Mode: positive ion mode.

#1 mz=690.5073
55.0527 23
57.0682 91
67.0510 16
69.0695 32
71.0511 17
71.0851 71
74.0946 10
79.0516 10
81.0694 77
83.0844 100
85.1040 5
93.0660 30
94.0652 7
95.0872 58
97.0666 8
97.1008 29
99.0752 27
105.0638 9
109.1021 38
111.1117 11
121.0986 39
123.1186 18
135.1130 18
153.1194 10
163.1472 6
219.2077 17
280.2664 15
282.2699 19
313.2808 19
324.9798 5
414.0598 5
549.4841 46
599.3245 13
Fragments are those of a phosphatidylethanolamine. Mass fits PE 32:1, C37H72NO8P, as [M+H]+. Sum composition; the individual chains are not resolved. Elutes at 1691 s.
Peaks: 549.4841 C35H65O4+ | 219.2077 C16H27+ | 163.1472 C12H19+ | 109.1021 C8H13+ | 97.1008 C7H13+ | 94.0652 C6H8N+ | 83.0844 C6H11+ | 81.0694 C6H9+ | 74.0946 C4H12N+ | 71.0851 C5H11+ | 69.0695 C5H9+ | 57.0682 C4H9+ | 55.0527 C4H7+

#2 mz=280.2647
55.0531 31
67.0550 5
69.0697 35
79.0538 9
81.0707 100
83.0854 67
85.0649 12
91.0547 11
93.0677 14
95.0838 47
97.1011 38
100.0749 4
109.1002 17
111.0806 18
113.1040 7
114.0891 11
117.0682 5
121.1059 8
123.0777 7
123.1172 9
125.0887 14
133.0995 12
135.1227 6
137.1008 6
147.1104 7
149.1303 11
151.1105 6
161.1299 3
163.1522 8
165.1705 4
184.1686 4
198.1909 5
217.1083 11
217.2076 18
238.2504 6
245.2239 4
Ion formula C18H34NO+; adduct and structure open. Elutes at 1699 s.
Peaks: 245.2239 C18H29+ (H2O + NH3 lost) | 238.2504 C16H32N+ (C2H2O lost) | 151.1105 C10H15O+ | 149.1303 C11H17+ | 133.0995 C10H13+ | 123.1172 C9H15+ | 117.0682 C9H9+ | 111.0806 C7H11O+ | 109.1002 C8H13+ | 97.1011 C7H13+ | 95.0838 C7H11+ | 91.0547 C7H7+ | 85.0649 C5H9O+ | 83.0854 C6H11+ | 81.0707 C6H9+ | 79.0538 C6H7+ | 69.0697 C5H9+ | 67.0550 C5H7+ | 55.0531 C4H7+

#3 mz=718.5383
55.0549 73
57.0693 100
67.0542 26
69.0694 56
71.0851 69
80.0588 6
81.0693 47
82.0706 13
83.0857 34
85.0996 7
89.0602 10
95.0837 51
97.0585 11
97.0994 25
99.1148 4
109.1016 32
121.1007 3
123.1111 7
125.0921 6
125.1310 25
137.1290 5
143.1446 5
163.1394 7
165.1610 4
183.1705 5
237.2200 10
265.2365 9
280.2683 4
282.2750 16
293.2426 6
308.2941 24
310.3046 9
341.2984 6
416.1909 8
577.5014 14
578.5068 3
Lipid PE 34:1 (C39H76NO8P, [M+H]+); chains and positions are not fixed. Elutes at 1702 s.
Peaks: 308.2941 C20H38NO+ | 282.2750 C18H36NO+ | 237.2200 C16H29O+ | 125.1310 C9H17+ | 109.1016 C8H13+ | 97.0994 C7H13+ | 95.0837 C7H11+ | 85.0996 C6H13+ | 83.0857 C6H11+ | 81.0693 C6H9+ | 71.0851 C5H11+ | 69.0694 C5H9+ | 67.0542 C5H7+ | 57.0693 C4H9+ | 55.0549 C4H7+

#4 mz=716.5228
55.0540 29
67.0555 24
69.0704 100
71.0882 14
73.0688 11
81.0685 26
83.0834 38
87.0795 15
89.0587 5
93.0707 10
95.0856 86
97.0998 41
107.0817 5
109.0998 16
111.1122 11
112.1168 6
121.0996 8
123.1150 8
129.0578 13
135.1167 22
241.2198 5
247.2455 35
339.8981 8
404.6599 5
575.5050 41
Lipid: PE 34:2 (C39H74NO8P, [M+H]+). Elutes at 1704 s.
Peaks: 575.5050 C37H67O4+ | 135.1167 C10H15+ | 123.1150 C9H15+ | 121.0996 C9H13+ | 109.0998 C8H13+ | 97.0998 C7H13+ | 95.0856 C7H11+ | 93.0707 C7H9+ | 87.0795 C5H11O+ | 81.0685 C6H9+ | 69.0704 C5H9+ | 67.0555 C5H7+ | 55.0540 C4H7+

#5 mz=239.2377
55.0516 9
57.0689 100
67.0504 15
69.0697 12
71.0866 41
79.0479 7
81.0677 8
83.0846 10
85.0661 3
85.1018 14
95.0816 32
Ion formula C16H31O+; adduct and structure open. Likely class: Fatty Acyls. Elutes at 1709 s.
Peaks: 85.1018 C6H13+ | 83.0846 C6H11+ | 71.0866 C5H11+ | 69.0697 C5H9+ | 57.0689 C4H9+

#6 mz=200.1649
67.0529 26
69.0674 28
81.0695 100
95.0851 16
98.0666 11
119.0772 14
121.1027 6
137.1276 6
Ion formula C11H22NO2+; adduct and structure open. Elutes at 1717 s.
Peaks: 95.0851 C7H11+ | 81.0695 C6H9+ | 67.0529 C5H7+

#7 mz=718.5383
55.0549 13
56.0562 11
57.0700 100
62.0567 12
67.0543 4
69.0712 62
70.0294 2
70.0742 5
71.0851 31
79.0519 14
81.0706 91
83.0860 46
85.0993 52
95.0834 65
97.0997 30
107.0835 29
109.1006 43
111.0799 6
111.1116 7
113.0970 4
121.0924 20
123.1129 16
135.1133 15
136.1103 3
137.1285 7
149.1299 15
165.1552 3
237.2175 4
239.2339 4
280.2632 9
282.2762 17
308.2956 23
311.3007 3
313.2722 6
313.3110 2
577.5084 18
Ion formula C39H77NO8P+; adduct and structure open. Likely class: Glycerophospholipids. Elutes at 1726 s.
Peaks: 313.2722 C19H37O3+ | 308.2956 C20H38NO+ | 282.2762 C18H36NO+ | 280.2632 C18H34NO+ | 239.2339 C16H31O+ | 111.0799 C7H11O+ | 109.1006 C8H13+ | 107.0835 C8H11+ | 97.0997 C7H13+ | 85.0993 C6H13+ | 83.0860 C6H11+ | 81.0706 C6H9+ | 71.0851 C5H11+ | 69.0712 C5H9+ | 57.0700 C4H9+ | 55.0549 C4H7+

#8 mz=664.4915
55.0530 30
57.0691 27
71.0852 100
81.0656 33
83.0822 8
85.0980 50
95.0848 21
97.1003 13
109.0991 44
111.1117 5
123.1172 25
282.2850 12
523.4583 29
Ion formula C35H71NO8P+; adduct and structure open. Likely class: Glycerophospholipids. Elutes at 1733 s.
Peaks: 123.1172 C9H15+ | 109.0991 C8H13+ | 97.1003 C7H13+ | 95.0848 C7H11+ | 71.0852 C5H11+ | 57.0691 C4H9+ | 55.0530 C4H7+

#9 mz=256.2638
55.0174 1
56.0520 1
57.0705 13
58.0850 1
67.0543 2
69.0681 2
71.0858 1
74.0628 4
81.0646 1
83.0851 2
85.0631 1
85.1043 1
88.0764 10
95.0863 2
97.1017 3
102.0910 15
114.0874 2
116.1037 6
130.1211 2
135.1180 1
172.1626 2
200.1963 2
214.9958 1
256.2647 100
Ion formula C16H34NO+; adduct and structure open. Likely class: Fatty Acyls. Possibly formed in the source. Elutes at 1733 s.
Peaks: 256.2647 C16H34NO+ precursor | 130.1211 C7H16NO+ | 102.0910 C5H12NO+ | 97.1017 C7H13+ | 95.0863 C7H11+ | 88.0764 C4H10NO+ | 85.0631 C5H9O+ | 83.0851 C6H11+ | 71.0858 C5H11+ | 69.0681 C5H9+ | 67.0543 C5H7+ | 57.0705 C4H9+ | 55.0174 C3H3O+

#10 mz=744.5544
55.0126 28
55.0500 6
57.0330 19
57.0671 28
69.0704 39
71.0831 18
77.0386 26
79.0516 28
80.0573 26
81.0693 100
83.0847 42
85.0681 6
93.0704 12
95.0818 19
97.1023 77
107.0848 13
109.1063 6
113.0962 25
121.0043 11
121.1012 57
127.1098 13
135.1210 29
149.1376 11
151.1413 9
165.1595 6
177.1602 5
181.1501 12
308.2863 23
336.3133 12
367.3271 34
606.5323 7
Ion formula C41H79NO8P+; adduct and structure open. Likely class: Glycerophospholipids. Elutes at 1736 s.
Peaks: 127.1098 C8H15O+ | 121.1012 C9H13+ | 121.0043 C3H6O3P+ | 113.0962 C7H13O+ | 107.0848 C8H11+ | 97.1023 C7H13+ | 93.0704 C7H9+ | 83.0847 C6H11+ | 81.0693 C6H9+ | 77.0386 C6H5+ | 69.0704 C5H9+ | 57.0330 C3H5O+

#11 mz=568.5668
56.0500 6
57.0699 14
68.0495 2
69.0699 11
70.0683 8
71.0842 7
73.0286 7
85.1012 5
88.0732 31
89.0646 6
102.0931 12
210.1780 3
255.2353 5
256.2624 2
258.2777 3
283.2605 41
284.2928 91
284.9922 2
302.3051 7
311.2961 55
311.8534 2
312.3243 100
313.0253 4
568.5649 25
Ion formula C36H74NO3+; adduct and structure open. Likely class: Fatty Acyls. Elutes at 1737 s.
Peaks: 568.5649 C36H74NO3+ precursor | 312.3243 C20H42NO+ | 311.2961 C20H39O2+ | 302.3051 C18H40NO2+ | 284.2928 C18H38NO+ | 283.2605 C18H35O2+ | 85.1012 C6H13+ | 73.0286 C3H5O2+ | 71.0842 C5H11+ | 69.0699 C5H9+ | 57.0699 C4H9+

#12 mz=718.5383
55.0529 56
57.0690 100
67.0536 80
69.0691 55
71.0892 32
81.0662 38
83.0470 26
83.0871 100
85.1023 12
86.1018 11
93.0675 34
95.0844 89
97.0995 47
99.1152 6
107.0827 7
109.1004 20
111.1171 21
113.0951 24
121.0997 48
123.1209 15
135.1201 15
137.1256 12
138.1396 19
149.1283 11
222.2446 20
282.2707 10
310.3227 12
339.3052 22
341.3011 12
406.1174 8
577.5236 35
Level 3: PE 34:1 | C39H76NO8P | [M+H]+. Sum composition; the individual chains are not resolved. Elutes at 1754 s.
Peaks: 577.5236 C34H74O4P+ | 341.3011 C21H41O3+ | 339.3052 C25H39+ | 121.0997 C9H13+ | 113.0951 C7H13O+ | 111.1171 C8H15+ | 109.1004 C8H13+ | 99.1152 C7H15+ | 97.0995 C7H13+ | 95.0844 C7H11+ | 85.1023 C6H13+ | 69.0691 C5H9+ | 67.0536 C5H7+ | 57.0690 C4H9+ | 55.0529 C4H7+

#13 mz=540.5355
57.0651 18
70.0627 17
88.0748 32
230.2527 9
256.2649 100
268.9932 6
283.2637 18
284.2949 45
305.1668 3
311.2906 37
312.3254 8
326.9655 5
Ion formula C34H70NO3+; adduct and structure open. Elutes at 1801 s.
Peaks: 312.3254 C20H42NO+ | 311.2906 C20H39O2+ | 284.2949 C18H38NO+ | 283.2637 C18H35O2+ | 256.2649 C16H34NO+ | 88.0748 C4H10NO+

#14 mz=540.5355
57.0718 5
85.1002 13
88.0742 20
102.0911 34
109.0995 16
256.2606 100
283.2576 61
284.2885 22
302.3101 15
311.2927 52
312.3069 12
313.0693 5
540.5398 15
Ion formula C34H70NO3+; adduct and structure open. Elutes at 1826 s.
Peaks: 311.2927 C20H39O2+ | 256.2606 C16H34NO+ | 109.0995 C8H13+ | 102.0911 C5H12NO+ | 88.0742 C4H10NO+ | 85.1002 C6H13+

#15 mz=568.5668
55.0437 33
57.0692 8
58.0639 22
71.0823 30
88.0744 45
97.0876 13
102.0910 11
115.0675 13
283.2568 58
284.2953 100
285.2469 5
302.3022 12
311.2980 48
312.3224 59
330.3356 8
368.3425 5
Ion formula C36H74NO3+; adduct and structure open. Likely class: Fatty Acyls. Elutes at 2031 s.
Peaks: 330.3356 C20H44NO2+ | 312.3224 C20H42NO+ | 302.3022 C18H40NO2+ | 284.2953 C18H38NO+ | 57.0692 C4H9+

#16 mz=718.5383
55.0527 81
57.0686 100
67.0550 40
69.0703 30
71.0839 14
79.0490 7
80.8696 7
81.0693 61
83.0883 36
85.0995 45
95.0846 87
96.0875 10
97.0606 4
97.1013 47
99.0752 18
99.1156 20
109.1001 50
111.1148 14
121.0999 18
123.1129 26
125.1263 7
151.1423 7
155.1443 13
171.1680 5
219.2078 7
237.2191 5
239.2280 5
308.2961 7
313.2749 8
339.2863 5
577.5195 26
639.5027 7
Ion formula C39H77NO8P+; adduct and structure open. Likely class: Glycerophospholipids. Elutes at 2033 s.
Peaks: 577.5195 C37H69O4+ | 339.2863 C21H39O3+ | 308.2961 C20H38NO+ | 237.2191 C16H29O+ | 219.2078 C16H27+ | 121.0999 C9H13+ | 111.1148 C8H15+ | 109.1001 C8H13+ | 99.1156 C7H15+ | 97.1013 C7H13+ | 95.0846 C7H11+ | 85.0995 C6H13+ | 81.0693 C6H9+ | 71.0839 C5H11+ | 69.0703 C5H9+ | 67.0550 C5H7+ | 57.0686 C4H9+ | 55.0527 C4H7+

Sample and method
Species: Vibrio cholerae
Acquired on: 6530A Q-TOF LC/MS
Medium: Lysogeny Broth
Strain: O1 El Tor A1552 smooth variant
Title: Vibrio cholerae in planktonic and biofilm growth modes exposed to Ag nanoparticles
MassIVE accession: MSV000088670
